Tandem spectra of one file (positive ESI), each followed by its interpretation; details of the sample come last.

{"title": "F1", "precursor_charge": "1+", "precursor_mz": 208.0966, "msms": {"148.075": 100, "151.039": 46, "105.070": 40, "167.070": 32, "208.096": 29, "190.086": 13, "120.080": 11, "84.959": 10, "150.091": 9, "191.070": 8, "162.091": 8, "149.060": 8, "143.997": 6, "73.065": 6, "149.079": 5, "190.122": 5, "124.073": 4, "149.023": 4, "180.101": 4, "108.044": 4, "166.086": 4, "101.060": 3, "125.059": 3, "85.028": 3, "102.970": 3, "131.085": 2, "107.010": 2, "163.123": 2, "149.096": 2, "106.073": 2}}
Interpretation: Composition C11H14NO3+; not identified further. Retention 3.1 min.
Annotated peaks: 73.065: C4H9O+; 105.070: C8H9+; 120.080: C8H10N+ loss of C3H4O3; 148.075: C9H10NO+ loss of C2H4O2; 149.060: C9H9O2+ loss of C2H5NO; 150.091: C9H12NO+ loss of C2H2O2; 151.039: C8H7O3+ loss of C3H7N; 162.091: C10H12NO+ loss of CH2O2; 167.070: C9H11O3+ loss of C2H3N; 190.086: C11H12NO2+ loss of H2O; 191.070: C11H11O3+ loss of NH3; 208.096: C11H14NO3+ (precursor)

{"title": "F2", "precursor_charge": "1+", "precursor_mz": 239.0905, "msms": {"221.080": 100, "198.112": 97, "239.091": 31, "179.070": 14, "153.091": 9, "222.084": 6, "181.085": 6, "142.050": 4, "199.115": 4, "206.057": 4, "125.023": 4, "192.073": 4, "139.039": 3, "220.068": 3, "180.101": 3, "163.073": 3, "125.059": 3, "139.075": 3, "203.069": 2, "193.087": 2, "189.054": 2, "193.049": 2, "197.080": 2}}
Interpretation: Likely formula C12H14O5 ([M+H]+, ion C12H15O5+). Retention 3.2 min.
Annotated peaks: 153.091: C9H13O2+ loss of C3H2O3; 179.070: C10H11O3+ loss of C2H4O2; 181.085: C10H13O3+ loss of C2H2O2; 221.080: C12H13O4+ loss of H2O; 239.091: C12H15O5+ (precursor)

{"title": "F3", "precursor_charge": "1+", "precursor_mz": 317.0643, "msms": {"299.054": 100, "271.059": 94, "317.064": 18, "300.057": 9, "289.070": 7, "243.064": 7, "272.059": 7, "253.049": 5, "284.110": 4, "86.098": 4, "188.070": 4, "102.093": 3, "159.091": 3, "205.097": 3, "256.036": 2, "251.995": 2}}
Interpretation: Composition C16H13O7+; not identified further. Retention 3.2 min.
Annotated peaks: 243.064: C14H11O4+ loss of C2H2O3; 253.049: C15H9O4+ loss of CH2O2 + H2O; 271.059: C15H11O5+ loss of CH2O2; 289.070: C15H13O6+ loss of CO; 299.054: C16H11O6+ loss of H2O; 317.064: C16H13O7+ (precursor)

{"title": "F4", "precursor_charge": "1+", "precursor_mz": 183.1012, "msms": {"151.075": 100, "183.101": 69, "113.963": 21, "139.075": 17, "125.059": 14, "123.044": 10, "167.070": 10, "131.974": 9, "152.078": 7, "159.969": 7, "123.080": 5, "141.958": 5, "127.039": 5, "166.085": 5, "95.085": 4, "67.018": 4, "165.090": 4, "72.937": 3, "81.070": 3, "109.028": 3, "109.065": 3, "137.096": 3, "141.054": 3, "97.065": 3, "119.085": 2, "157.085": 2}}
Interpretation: Likely formula C10H14O3 ([M+H]+, ion C10H15O3+). Retention 3.2 min.
Annotated peaks: 67.018: C4H3O+; 95.085: C7H11+ loss of C3H4O3; 123.044: C7H7O2+ loss of C3H8O; 123.080: C8H11O+ loss of C2H4O2; 125.059: C7H9O2+ loss of C3H6O; 127.039: C6H7O3+ loss of C4H8; 139.075: C8H11O2+ loss of C2H4O; 151.075: C9H11O2+ loss of CH4O; 167.070: C9H11O3+ loss of CH4; 183.101: C10H15O3+ (precursor)

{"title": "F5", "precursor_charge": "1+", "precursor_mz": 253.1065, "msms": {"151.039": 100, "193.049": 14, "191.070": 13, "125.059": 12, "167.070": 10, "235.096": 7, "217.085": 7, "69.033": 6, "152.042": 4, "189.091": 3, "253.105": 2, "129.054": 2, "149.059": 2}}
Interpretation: Likely formula C13H16O5 ([M+H]+, ion C13H17O5+). Class: Organooxygen compounds. Retention 3.2 min.
Annotated peaks: 69.033: C4H5O+; 125.059: C7H9O2+; 151.039: C8H7O3+; 167.070: C9H11O3+ loss of C4H6O2; 191.070: C11H11O3+ loss of C2H6O2; 193.049: C10H9O4+ loss of C3H8O; 217.085: C13H13O3+ loss of 2 H2O; 235.096: C13H15O4+ loss of H2O; 253.105: C13H17O5+ (precursor)

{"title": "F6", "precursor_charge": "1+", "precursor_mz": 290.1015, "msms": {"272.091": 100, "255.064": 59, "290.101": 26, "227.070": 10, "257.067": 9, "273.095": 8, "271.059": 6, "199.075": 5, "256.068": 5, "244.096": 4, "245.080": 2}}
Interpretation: Composition C15H16NO5+; not identified further. Retention 3.2 min.
Annotated peaks: 199.075: C13H11O2+ loss of C2H5NO3; 227.070: C14H11O3+ loss of CH5NO2; 244.096: C14H14NO3+ loss of CH2O2; 255.064: C15H11O4+ loss of H2O + NH3; 272.091: C15H14NO4+ loss of H2O; 290.101: C15H16NO5+ (precursor)

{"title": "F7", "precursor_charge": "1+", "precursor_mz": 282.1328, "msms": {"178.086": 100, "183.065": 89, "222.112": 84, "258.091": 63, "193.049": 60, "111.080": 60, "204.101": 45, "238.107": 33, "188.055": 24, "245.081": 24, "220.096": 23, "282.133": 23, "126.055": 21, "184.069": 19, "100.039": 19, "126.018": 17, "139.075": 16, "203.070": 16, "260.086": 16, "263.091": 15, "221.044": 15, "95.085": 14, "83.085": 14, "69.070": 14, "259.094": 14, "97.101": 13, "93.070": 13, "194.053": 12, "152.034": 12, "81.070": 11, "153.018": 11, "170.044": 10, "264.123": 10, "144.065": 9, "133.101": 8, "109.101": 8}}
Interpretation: Likely formula C14H19NO5 ([M+H]+, ion C14H20NO5+). Retention 3.2 min.
Annotated peaks: 69.070: C5H9+; 81.070: C6H9+; 83.085: C6H11+; 93.070: C7H9+; 95.085: C7H11+; 97.101: C7H13+; 100.039: C4H6NO2+; 109.101: C8H13+; 111.080: C7H11O+; 126.018: C5H4NO3+; 126.055: C6H8NO2+; 133.101: C10H13+; 139.075: C8H11O2+; 144.065: C6H10NO3+; 152.034: C7H6NO3+; 153.018: C7H5O4+; 170.044: C7H8NO4+; 178.086: C10H12NO2+; 183.065: C9H11O4+ loss of C5H9NO; 188.055: C7H10NO5+ loss of C7H10; 193.049: C10H9O4+ loss of C4H11NO; 203.070: C12H11O3+ loss of C2H9NO2; 204.101: C12H14NO2+ loss of C2H6O3; 220.096: C12H14NO3+ loss of C2H6O2; 222.112: C12H16NO3+ loss of C2H4O2; 238.107: C12H16NO4+ loss of C2H4O; 264.123: C14H18NO4+ loss of H2O; 282.133: C14H20NO5+ (precursor)

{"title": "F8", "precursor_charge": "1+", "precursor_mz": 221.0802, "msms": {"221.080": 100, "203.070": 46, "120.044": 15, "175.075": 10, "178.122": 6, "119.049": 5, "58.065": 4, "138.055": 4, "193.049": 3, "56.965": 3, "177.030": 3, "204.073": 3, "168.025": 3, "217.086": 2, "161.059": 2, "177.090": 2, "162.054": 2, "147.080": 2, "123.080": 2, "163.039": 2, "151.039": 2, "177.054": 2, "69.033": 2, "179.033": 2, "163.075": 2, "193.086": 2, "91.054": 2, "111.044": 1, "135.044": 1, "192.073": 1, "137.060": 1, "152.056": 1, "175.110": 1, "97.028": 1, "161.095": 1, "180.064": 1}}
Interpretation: Composition C12H13O4+; not identified further. Retention 3.2 min.
Annotated peaks: 119.049: C8H7O+; 147.080: C10H11O+ loss of C2H2O3; 161.059: C10H9O2+ loss of C2H4O2; 175.075: C11H11O2+ loss of CH2O2; 177.090: C11H13O2+ loss of CO2; 193.049: C10H9O4+ loss of C2H4; 203.070: C12H11O3+ loss of H2O; 221.080: C12H13O4+ (precursor)

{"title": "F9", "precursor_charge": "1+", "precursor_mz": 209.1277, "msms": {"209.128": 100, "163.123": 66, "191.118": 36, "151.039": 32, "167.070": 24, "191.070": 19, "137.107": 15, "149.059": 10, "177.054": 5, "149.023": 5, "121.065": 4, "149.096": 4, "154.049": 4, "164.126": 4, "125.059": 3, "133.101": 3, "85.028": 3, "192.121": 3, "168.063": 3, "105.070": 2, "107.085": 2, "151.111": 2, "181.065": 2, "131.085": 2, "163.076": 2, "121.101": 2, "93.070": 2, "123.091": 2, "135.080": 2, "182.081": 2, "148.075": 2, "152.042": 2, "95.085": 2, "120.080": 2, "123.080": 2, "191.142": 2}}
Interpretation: Composition C11H17N2O2+; not identified further. Retention 3.3 min.
Annotated peaks: 85.028: C4H5O2+; 121.065: C8H9O+ loss of C3H8N2O; 125.059: C7H9O2+ loss of C4H8N2; 133.101: C10H13+ loss of CH4N2O2; 137.107: C8H13N2+ loss of C3H4O2; 149.059: C9H9O2+ loss of C2H8N2; 149.096: C10H13O+ loss of CH4N2O; 163.123: C10H15N2+ loss of CH2O2; 191.118: C11H15N2O+ loss of H2O; 209.128: C11H17N2O2+ (precursor)

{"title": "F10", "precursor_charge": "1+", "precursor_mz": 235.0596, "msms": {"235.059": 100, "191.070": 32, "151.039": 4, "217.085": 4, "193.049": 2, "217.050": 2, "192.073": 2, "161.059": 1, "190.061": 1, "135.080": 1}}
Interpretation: Likely formula C12H10O5 ([M+H]+, ion C12H11O5+). Retention 3.3 min.
Annotated peaks: 151.039: C8H7O3+ loss of C4H4O2; 161.059: C10H9O2+ loss of C2H2O3; 191.070: C11H11O3+ loss of CO2; 193.049: C10H9O4+ loss of C2H2O; 217.050: C12H9O4+ loss of H2O; 235.059: C12H11O5+ (precursor)
Candidates for C12H10O5 [M+H]+, with the chance of each: COc1ccc2c(CC(=O)O)cc(=O)oc2c1 0.24; Cc1cc(O)cc2oc(CC(=O)O)cc(=O)c12 (in silico) 0.04; 2-(7-hydroxy-8-methyl-2-oxochromen-4-yl)acetic acid, Cc1c(O)ccc2c(CC(=O)O)cc(=O)oc12 0.03; something else 0.69

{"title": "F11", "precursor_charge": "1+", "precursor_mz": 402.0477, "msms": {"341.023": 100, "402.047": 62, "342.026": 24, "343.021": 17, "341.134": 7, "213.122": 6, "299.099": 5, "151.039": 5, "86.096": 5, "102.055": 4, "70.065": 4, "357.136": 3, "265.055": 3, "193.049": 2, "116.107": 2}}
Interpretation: No confident match or formula. Retention 3.3 min.

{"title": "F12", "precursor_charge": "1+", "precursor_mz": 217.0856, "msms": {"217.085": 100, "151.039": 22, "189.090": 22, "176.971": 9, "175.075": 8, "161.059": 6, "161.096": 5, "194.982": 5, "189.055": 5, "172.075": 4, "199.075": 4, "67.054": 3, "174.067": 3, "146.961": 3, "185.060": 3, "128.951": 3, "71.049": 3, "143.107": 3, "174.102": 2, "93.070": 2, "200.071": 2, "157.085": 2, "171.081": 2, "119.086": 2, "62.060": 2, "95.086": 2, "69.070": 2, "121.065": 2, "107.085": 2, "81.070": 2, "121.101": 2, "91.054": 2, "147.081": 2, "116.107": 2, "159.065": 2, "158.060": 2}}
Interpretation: Composition C13H13O3+; not identified further. Retention 3.3 min.
Annotated peaks: 67.054: C5H7+; 69.070: C5H9+; 71.049: C4H7O+; 81.070: C6H9+; 91.054: C7H7+; 93.070: C7H9+; 119.086: C9H11+ loss of C4H2O3; 121.065: C8H9O+ loss of C5H4O2; 147.081: C10H11O+ loss of C3H2O2; 151.039: C8H7O3+ loss of C5H6; 161.059: C10H9O2+ loss of C3H4O; 161.096: C11H13O+ loss of C2O2; 171.081: C12H11O+ loss of CH2O2; 174.067: C11H10O2+•; 175.075: C11H11O2+ loss of C2H2O; 185.060: C12H9O2+ loss of CH4O; 189.055: C11H9O3+ loss of C2H4; 189.090: C12H13O2+ loss of CO; 199.075: C13H11O2+ loss of H2O; 217.085: C13H13O3+ (precursor)

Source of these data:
Species: Alternaria
Instrument: Q Exactive
Study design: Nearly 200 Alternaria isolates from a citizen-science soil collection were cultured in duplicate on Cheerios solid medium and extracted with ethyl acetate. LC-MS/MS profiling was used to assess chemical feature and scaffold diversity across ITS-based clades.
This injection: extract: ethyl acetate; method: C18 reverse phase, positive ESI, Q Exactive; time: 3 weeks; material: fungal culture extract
Dataset: Chemical and Genetic Fungal Diversity
